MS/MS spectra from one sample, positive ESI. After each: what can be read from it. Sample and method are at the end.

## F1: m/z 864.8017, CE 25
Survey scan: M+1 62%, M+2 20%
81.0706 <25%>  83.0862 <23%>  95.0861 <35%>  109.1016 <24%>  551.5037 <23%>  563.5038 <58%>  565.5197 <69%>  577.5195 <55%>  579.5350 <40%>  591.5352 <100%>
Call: triacylglycerol; TG 51:1; C54H102O6; [M+NH4]+. It comes off at 16.8 min.
Peak assignments: 81.0706 C6H9+; 83.0862 C6H11+; 95.0861 C7H11+; 109.1016 C8H13+; 565.5197 C36H69O4+

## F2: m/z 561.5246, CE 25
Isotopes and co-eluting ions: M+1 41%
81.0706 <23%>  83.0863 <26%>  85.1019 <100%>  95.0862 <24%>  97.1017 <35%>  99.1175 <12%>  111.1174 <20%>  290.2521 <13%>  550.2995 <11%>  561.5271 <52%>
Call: Tentative composition C37H69O3+. It comes off at 16.8 min.
Peak assignments: 81.0706 C6H9+; 83.0863 C6H11+; 85.1019 C6H13+; 95.0862 C7H11+; 97.1017 C7H13+; 99.1175 C7H15+; 111.1174 C8H15+; 561.5271 C37H69O3+ (precursor)

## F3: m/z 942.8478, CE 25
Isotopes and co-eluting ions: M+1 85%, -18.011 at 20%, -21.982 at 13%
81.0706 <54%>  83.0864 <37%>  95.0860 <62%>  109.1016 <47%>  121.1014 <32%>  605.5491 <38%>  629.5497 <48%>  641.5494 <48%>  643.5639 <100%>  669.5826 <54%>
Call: triacylglycerol; TG 57:4; C60H108O6; [M+NH4]+. It comes off at 16.8 min.
Peak assignments: 81.0706 C6H9+; 83.0864 C6H11+; 95.0860 C7H11+; 109.1016 C8H13+; 121.1014 C9H13+; 669.5826 C44H77O4+

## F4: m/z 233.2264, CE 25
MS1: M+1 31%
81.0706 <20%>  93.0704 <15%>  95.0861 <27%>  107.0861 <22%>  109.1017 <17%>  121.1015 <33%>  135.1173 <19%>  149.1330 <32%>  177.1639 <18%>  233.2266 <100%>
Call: The ion is C17H29+. It comes off at 16.8 min.
Peak assignments: 81.0706 C6H9+; 93.0704 C7H9+; 95.0861 C7H11+; 107.0861 C8H11+; 109.1017 C8H13+; 121.1015 C9H13+; 135.1173 C10H15+ (C7H14 lost); 149.1330 C11H17+ (C6H12 lost); 177.1639 C13H21+ (C4H8 lost); 233.2266 C17H29+ (precursor)

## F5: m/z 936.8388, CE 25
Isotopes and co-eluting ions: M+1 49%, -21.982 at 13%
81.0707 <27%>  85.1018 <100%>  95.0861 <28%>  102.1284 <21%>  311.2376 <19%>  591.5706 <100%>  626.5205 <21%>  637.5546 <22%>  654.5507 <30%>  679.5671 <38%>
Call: The ion is C61H110NO5+. Class: Glycerolipids. It comes off at 16.8 min.
Peak assignments: 81.0707 C6H9+; 85.1018 C6H13+; 95.0861 C7H11+; 311.2376 C22H31O+; 654.5507 C42H72NO4+; 679.5671 C45H75O4+

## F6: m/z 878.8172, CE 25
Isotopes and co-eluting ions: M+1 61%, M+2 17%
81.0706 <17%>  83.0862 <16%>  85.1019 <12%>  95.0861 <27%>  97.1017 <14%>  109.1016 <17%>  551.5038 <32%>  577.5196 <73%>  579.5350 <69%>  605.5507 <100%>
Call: Level 3: TG 52:1 | C55H104O6 | [M+NH4]+. It comes off at 16.8 min.
Peak assignments: 81.0706 C6H9+; 83.0862 C6H11+; 85.1019 C6H13+; 95.0861 C7H11+; 97.1017 C7H13+; 109.1016 C8H13+

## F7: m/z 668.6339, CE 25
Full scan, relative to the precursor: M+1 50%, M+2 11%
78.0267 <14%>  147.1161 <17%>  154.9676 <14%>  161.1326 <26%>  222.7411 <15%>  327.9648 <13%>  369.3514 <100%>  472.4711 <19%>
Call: CE 18:1, C45H78O2, [M+NH4]+; cholesteryl ester by its class-specific fragments. It comes off at 16.8 min.
Peak assignments: 161.1326 C12H17+

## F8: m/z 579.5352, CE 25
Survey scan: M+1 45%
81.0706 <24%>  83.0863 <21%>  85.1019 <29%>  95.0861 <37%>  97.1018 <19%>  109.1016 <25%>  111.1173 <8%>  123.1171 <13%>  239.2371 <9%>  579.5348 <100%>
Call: The ion is C37H71O4+. Class: Glycerolipids. It comes off at 16.9 min.
Peak assignments: 81.0706 C6H9+; 83.0863 C6H11+; 85.1019 C6H13+; 95.0861 C7H11+; 97.1018 C7H13+; 109.1016 C8H13+; 111.1173 C8H15+; 123.1171 C9H15+; 239.2371 C16H31O+; 579.5348 C37H71O4+ (precursor)

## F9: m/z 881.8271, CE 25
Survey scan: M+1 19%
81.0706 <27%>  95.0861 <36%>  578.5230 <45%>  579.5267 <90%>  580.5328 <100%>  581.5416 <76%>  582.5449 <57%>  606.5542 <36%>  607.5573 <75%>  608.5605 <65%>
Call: The ion is C54H109N2O6+. Another ion of the same compound would help confirm this. It comes off at 16.9 min.
Peak assignments: 81.0706 C6H9+; 95.0861 C7H11+; 580.5328 C36H70NO4+

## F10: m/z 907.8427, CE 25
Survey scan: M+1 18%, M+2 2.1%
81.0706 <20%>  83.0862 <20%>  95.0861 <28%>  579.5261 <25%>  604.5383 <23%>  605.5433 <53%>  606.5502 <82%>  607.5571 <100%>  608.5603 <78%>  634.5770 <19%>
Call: The ion is C56H111N2O6+. Another ion of the same compound would help confirm this. It comes off at 16.9 min.
Peak assignments: 81.0706 C6H9+; 83.0862 C6H11+; 95.0861 C7H11+; 606.5502 C38H72NO4+

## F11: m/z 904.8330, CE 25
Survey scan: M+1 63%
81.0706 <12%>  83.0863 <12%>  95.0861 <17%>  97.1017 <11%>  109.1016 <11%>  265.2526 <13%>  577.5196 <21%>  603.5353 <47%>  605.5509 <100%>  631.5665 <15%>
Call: Lipid: TG 54:2 (C57H106O6, [M+NH4]+). Only the total of carbons and double bonds is known. It comes off at 16.9 min.
Peak assignments: 81.0706 C6H9+; 83.0863 C6H11+; 95.0861 C7H11+; 97.1017 C7H13+; 109.1016 C8H13+

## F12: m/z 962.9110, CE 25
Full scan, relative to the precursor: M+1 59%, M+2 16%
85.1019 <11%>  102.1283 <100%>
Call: The ion is C61H120NO6+. Class: Glycerolipids. It comes off at 16.9 min.
Peak assignments: 85.1019 C6H13+

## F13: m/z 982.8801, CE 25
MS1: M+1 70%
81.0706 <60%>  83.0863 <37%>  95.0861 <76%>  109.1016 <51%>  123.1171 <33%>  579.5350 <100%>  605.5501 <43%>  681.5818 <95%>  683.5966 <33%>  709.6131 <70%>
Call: [M+NH4]+ of TG 60:5, C63H112O6 (rule-based lipid annotation). It comes off at 17.0 min.
Peak assignments: 81.0706 C6H9+; 83.0863 C6H11+; 95.0861 C7H11+; 109.1016 C8H13+; 123.1171 C9H15+

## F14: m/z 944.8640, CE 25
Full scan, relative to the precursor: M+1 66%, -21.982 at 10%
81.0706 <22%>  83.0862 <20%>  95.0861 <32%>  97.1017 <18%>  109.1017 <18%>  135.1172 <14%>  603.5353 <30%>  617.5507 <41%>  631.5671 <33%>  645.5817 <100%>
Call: Lipid: TG 57:3 (C60H110O6, [M+NH4]+). Only the total of carbons and double bonds is known. It comes off at 17.0 min.
Peak assignments: 81.0706 C6H9+; 83.0862 C6H11+; 95.0861 C7H11+; 97.1017 C7H13+; 109.1017 C8H13+; 135.1172 C10H15+; 631.5671 C41H75O4+

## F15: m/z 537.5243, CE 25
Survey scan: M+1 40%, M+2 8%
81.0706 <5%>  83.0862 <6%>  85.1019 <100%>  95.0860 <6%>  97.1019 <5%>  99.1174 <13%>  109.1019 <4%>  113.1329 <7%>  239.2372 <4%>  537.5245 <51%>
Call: Precursor ion composition C35H69O3+; no structure assigned. It comes off at 17.0 min.
Peak assignments: 81.0706 C6H9+; 83.0862 C6H11+; 85.1019 C6H13+; 95.0860 C7H11+; 97.1019 C7H13+; 99.1174 C7H15+; 113.1329 C8H17+; 537.5245 C35H69O3+ (precursor)

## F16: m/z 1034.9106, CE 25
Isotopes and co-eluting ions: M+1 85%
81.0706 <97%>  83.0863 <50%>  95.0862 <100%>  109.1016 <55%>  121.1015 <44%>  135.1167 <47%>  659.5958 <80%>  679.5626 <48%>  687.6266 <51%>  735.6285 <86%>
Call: C67H120NO6+; most likely C67H116O6 as [M+NH4]+. No structure assigned. Class: Glycerolipids. It comes off at 17.0 min.
Peak assignments: 81.0706 C6H9+; 83.0863 C6H11+; 95.0862 C7H11+; 109.1016 C8H13+; 121.1015 C9H13+; 135.1167 C10H15+

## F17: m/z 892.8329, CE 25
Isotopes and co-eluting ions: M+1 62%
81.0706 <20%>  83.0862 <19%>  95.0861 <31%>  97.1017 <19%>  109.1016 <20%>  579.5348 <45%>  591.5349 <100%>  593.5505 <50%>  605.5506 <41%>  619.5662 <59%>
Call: [M+NH4]+ of TG 53:1, C56H106O6 (rule-based lipid annotation). It comes off at 17.0 min.
Peak assignments: 81.0706 C6H9+; 83.0862 C6H11+; 95.0861 C7H11+; 97.1017 C7H13+; 109.1016 C8H13+

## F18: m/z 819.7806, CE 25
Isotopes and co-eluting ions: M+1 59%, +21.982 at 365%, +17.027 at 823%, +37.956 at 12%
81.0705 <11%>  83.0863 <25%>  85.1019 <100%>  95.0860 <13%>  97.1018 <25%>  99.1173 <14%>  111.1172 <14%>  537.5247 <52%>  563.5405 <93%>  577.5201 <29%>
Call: C53H103O5+; most likely C53H102O5 as [M+H]+. No structure assigned. Class: Glycerolipids. It comes off at 17.0 min.
Peak assignments: 81.0705 C6H9+; 83.0863 C6H11+; 85.1019 C6H13+; 95.0860 C7H11+; 97.1018 C7H13+; 99.1173 C7H15+; 111.1172 C8H15+; 563.5405 C37H71O3+; 577.5201 C37H69O4+

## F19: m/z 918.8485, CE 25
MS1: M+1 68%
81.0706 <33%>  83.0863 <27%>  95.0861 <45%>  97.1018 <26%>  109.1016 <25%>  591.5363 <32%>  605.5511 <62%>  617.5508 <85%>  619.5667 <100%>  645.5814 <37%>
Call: triacylglycerol; TG 55:2; C58H108O6; [M+NH4]+. It comes off at 17.0 min.
Peak assignments: 81.0706 C6H9+; 83.0863 C6H11+; 95.0861 C7H11+; 97.1018 C7H13+; 109.1016 C8H13+; 591.5363 C38H71O4+; 605.5511 C39H73O4+; 619.5667 C40H75O4+

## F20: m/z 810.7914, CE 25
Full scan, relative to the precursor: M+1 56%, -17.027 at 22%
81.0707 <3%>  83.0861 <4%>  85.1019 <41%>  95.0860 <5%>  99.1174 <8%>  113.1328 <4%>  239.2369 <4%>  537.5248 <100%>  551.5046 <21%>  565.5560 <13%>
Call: Lipid TG O-48:0 (C51H100O5, [M+NH4]+), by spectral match. (ether triacylglycerol). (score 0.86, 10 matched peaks). It comes off at 17.0 min.
Peak assignments: 83.0861 C6H11+; 85.1019 C6H13+; 95.0860 C7H11+; 99.1174 C7H15+; 113.1328 C8H17+; 537.5248 C35H69O3+

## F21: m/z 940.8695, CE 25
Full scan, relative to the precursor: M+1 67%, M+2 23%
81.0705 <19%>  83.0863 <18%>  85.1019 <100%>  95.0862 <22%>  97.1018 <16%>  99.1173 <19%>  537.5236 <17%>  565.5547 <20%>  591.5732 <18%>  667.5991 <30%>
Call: C61H114NO5+; most likely C61H110O5 as [M+NH4]+. No structure assigned. Class: Glycerolipids. It comes off at 17.1 min.
Peak assignments: 81.0705 C6H9+; 83.0863 C6H11+; 85.1019 C6H13+; 95.0862 C7H11+; 97.1018 C7H13+; 99.1173 C7H15+; 591.5732 C39H75O3+

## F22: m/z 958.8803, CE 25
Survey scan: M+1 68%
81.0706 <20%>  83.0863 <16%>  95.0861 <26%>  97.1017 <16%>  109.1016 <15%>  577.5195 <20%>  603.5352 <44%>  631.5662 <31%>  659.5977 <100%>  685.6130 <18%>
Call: Level 3: TG 58:3 | C61H112O6 | [M+NH4]+. Only the total of carbons and double bonds is known. It comes off at 17.1 min.
Peak assignments: 81.0706 C6H9+; 83.0863 C6H11+; 95.0861 C7H11+; 97.1017 C7H13+; 109.1016 C8H13+

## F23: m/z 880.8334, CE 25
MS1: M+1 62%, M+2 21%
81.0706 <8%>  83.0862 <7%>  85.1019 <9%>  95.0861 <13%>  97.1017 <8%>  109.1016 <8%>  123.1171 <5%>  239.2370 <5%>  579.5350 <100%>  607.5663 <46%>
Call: [M+NH4]+ of TG 52:0, C55H106O6 (rule-based lipid annotation). It comes off at 17.1 min.
Peak assignments: 81.0706 C6H9+; 83.0862 C6H11+; 85.1019 C6H13+; 95.0861 C7H11+; 97.1017 C7H13+; 109.1016 C8H13+; 123.1171 C9H15+

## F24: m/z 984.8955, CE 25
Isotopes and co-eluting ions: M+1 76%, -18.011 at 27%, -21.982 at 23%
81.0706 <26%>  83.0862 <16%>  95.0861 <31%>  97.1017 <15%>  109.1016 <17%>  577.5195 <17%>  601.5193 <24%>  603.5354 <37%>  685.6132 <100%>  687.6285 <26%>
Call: [M+NH4]+ of TG 60:4, C63H114O6 (rule-based lipid annotation). It comes off at 17.1 min.
Peak assignments: 81.0706 C6H9+; 83.0862 C6H11+; 95.0861 C7H11+; 97.1017 C7H13+; 109.1016 C8H13+; 603.5354 C39H71O4+

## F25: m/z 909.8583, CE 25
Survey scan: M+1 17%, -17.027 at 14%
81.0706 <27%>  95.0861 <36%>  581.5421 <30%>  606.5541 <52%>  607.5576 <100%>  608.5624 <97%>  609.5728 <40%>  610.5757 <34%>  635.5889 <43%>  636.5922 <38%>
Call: The ion is C56H113N2O6+. Another ion of the same compound would help confirm this. It comes off at 17.1 min.
Peak assignments: 81.0706 C6H9+; 95.0861 C7H11+; 608.5624 C38H74NO4+

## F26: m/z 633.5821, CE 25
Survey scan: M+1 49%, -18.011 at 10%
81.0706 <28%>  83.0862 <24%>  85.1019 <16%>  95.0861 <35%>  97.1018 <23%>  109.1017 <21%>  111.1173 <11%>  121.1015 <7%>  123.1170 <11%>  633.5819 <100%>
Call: The ion is C41H77O4+. Class: Glycerolipids. It comes off at 17.1 min.
Peak assignments: 81.0706 C6H9+; 83.0862 C6H11+; 85.1019 C6H13+; 95.0861 C7H11+; 97.1018 C7H13+; 109.1017 C8H13+; 111.1173 C8H15+; 121.1015 C9H13+; 123.1170 C9H15+; 633.5819 C41H77O4+ (precursor)

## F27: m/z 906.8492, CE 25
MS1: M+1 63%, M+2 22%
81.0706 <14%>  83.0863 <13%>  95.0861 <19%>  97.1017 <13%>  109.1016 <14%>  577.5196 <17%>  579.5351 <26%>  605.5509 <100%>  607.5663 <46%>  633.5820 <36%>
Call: [M+NH4]+ of TG 54:1, C57H108O6 (rule-based lipid annotation). It comes off at 17.1 min.
Peak assignments: 81.0706 C6H9+; 83.0863 C6H11+; 95.0861 C7H11+; 97.1017 C7H13+; 109.1016 C8H13+

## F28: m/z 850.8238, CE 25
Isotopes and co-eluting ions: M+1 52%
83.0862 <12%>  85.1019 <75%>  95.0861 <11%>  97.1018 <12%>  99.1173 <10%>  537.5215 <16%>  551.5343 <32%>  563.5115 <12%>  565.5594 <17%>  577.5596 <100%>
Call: C54H108NO5+; most likely C54H104O5 as [M+NH4]+. No structure assigned. Class: Glycerolipids. It comes off at 17.1 min.
Peak assignments: 83.0862 C6H11+; 85.1019 C6H13+; 95.0861 C7H11+; 97.1018 C7H13+; 99.1173 C7H15+; 565.5594 C37H73O3+; 577.5596 C38H73O3+

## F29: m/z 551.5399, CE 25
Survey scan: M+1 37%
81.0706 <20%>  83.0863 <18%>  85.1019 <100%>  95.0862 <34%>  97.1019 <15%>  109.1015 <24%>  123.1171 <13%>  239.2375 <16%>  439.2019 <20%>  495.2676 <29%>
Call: The ion is C36H71O3+. May be an in-source fragment of F28. It comes off at 17.1 min.
Peak assignments: 81.0706 C6H9+; 83.0863 C6H11+; 85.1019 C6H13+; 95.0862 C7H11+; 97.1019 C7H13+; 109.1015 C8H13+; 123.1171 C9H15+; 239.2375 C16H31O+

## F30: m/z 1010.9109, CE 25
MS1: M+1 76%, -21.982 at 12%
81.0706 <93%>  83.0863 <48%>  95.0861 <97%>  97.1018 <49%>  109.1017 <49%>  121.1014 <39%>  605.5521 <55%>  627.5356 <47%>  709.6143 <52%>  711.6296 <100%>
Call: [M+NH4]+ of TG 62:5, C65H116O6 (rule-based lipid annotation). It comes off at 17.1 min.
Peak assignments: 81.0706 C6H9+; 83.0863 C6H11+; 95.0861 C7H11+; 97.1018 C7H13+; 109.1017 C8H13+; 121.1014 C9H13+; 605.5521 C39H73O4+; 627.5356 C41H71O4+; 709.6143 C47H81O4+; 711.6296 C47H83O4+

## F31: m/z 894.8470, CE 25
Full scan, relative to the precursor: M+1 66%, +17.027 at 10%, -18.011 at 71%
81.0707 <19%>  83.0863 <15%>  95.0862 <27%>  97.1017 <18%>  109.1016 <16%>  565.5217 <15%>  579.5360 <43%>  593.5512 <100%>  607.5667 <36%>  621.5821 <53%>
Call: triacylglycerol; TG 53:0; C56H108O6; [M+NH4]+. It comes off at 17.1 min.
Peak assignments: 81.0707 C6H9+; 83.0863 C6H11+; 95.0862 C7H11+; 97.1017 C7H13+; 109.1016 C8H13+; 565.5217 C36H69O4+; 579.5360 C37H71O4+; 593.5512 C38H73O4+

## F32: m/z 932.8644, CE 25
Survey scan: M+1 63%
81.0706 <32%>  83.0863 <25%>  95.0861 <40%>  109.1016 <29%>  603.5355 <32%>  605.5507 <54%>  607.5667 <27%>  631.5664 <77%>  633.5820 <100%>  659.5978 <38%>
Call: [M+NH4]+ of TG 56:2, C59H110O6 (rule-based lipid annotation). Sum composition; the individual chains are not resolved. It comes off at 17.2 min.
Peak assignments: 81.0706 C6H9+; 83.0863 C6H11+; 95.0861 C7H11+; 109.1016 C8H13+; 603.5355 C39H71O4+

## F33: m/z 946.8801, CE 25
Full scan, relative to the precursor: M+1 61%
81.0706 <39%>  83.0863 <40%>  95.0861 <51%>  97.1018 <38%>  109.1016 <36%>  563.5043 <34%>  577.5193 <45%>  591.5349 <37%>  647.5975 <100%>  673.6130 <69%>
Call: triacylglycerol; TG 57:2; C60H112O6; [M+NH4]+. It comes off at 17.2 min.
Peak assignments: 81.0706 C6H9+; 83.0863 C6H11+; 95.0861 C7H11+; 97.1018 C7H13+; 109.1016 C8H13+; 563.5043 C36H67O4+

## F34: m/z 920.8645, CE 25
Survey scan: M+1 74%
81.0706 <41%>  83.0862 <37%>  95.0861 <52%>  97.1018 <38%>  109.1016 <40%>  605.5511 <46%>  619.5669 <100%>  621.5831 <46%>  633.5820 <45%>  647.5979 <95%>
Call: Level 3: TG 55:1 | C58H110O6 | [M+NH4]+. It comes off at 17.2 min.
Peak assignments: 81.0706 C6H9+; 83.0862 C6H11+; 95.0861 C7H11+; 97.1018 C7H13+; 109.1016 C8H13+; 605.5511 C39H73O4+; 619.5669 C40H75O4+; 621.5831 C40H77O4+

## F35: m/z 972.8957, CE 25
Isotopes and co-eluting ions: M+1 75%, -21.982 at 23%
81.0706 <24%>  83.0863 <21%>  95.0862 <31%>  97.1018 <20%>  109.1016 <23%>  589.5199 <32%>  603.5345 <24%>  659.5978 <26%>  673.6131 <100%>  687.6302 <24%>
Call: Lipid: TG 59:3 (C62H114O6, [M+NH4]+). It comes off at 17.2 min.
Peak assignments: 81.0706 C6H9+; 83.0863 C6H11+; 95.0862 C7H11+; 97.1018 C7H13+; 109.1016 C8H13+; 589.5199 C38H69O4+; 687.6302 C45H83O4+

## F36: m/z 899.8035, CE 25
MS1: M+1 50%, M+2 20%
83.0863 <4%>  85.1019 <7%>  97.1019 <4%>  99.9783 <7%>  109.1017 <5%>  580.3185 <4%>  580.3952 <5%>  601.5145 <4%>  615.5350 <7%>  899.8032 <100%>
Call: Tentative composition C56H108NaO6+. It comes off at 17.2 min.
Peak assignments: 83.0863 C6H11+; 85.1019 C6H13+; 97.1019 C7H13+; 109.1017 C8H13+; 615.5350 C38H72NaO4+; 899.8032 C56H108NaO6+ (precursor)

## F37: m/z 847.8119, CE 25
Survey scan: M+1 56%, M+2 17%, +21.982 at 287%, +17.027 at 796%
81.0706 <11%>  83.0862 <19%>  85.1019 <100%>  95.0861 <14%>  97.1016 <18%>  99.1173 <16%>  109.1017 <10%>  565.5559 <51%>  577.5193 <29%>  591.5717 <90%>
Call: Tentative composition C55H107O5+. It comes off at 17.2 min.
Peak assignments: 81.0706 C6H9+; 83.0862 C6H11+; 85.1019 C6H13+; 95.0861 C7H11+; 97.1016 C7H13+; 99.1173 C7H15+; 109.1017 C8H13+

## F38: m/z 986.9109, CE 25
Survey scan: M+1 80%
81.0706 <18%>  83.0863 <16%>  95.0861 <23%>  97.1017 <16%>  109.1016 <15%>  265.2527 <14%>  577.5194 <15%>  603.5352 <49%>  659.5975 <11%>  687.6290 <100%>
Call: [M+NH4]+ of TG 60:3, C63H116O6 (rule-based lipid annotation). It comes off at 17.2 min.
Peak assignments: 81.0706 C6H9+; 83.0863 C6H11+; 95.0861 C7H11+; 97.1017 C7H13+; 109.1016 C8H13+

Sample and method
Mass spectrometer: Thermo Q Exactive Orbitrap
Sample metadata: method: positive ion mode; run type: pooled QC; chromatography: Reversed phase; ACQUITY UPLC CSH C18 (150 x 2.1mm,1.7um); sample source: Renal cancer cells (RCC4) Factor Value[Ion; material: Renal cancer cells (RCC4)
Data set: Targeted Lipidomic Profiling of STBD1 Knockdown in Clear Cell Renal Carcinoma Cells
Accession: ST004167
